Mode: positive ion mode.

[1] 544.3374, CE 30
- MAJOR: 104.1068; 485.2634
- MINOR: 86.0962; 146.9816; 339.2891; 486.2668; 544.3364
C26H52NO7P, seen as [M+Na]+: LPC 18:1. It comes off at 3.3 min.

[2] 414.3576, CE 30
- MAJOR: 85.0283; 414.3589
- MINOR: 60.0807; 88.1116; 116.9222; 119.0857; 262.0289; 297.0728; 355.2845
Main product ions: 355.2845 C21H39O4+, 119.0857 C9H11+, 88.1116 C5H14N+, 85.0283 C4H5O2+, 60.0807 C3H10N+. CAR 17:0, C24H47NO4, [M+H]+; acylcarnitine by its class-specific fragments. It comes off at 3.3 min.

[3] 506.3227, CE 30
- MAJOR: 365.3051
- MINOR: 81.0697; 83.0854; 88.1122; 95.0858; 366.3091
Level 3: LPE 20:2 | C25H48NO7P | [M+H]+. It comes off at 3.5 min.

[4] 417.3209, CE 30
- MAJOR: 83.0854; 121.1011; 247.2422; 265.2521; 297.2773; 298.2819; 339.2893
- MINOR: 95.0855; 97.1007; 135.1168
Ion C23H45O6+, likely [M+H]+ of C23H44O6; structure open. It comes off at 3.5 min.

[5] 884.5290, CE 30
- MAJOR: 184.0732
Not annotated. It comes off at 3.3 min.

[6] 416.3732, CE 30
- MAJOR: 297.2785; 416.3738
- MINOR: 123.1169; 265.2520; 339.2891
Best ion formula, uncertain: C24H50NO4+. This ion alone may not settle the call. It comes off at 3.5 min.

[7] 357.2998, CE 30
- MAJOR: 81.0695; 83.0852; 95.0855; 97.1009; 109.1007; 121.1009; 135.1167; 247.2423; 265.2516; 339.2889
Fragment formulas: 339.2889 C21H39O3+, 265.2516 C18H33O+, 247.2423 C18H31+, 121.1009 C9H13+. C21H40O4, seen as [M+H]+: MG 18:1. It comes off at 3.5 min.

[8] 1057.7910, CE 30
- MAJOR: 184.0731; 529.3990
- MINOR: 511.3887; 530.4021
Unknown. It comes off at 3.3 min.

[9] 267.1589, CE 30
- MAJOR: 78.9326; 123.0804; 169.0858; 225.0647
Ion formula C15H23O4+; adduct and structure open. It comes off at 3.4 min.

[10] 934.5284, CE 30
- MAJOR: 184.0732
No confident match or formula. It comes off at 3.3 min.

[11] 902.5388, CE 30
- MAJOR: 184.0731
No annotation. It comes off at 3.4 min.

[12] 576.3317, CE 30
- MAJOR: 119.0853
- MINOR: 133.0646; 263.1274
No confident match or formula. It comes off at 3.5 min.

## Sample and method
Organism or sample type: Caenorhabditis elegans
Instrument: Thermo Orbitrap ID-X Tribrid
Study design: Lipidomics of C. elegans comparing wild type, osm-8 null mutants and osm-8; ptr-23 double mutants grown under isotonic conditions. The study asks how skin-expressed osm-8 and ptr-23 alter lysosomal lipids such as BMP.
Material: whole worms (day 1 adults)
Medium: NGM plates with OP50, 51 mM NaCl
Genotype: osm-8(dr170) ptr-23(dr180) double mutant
Method: positive mode lipidomics, C18
Time: day 1 adult
Data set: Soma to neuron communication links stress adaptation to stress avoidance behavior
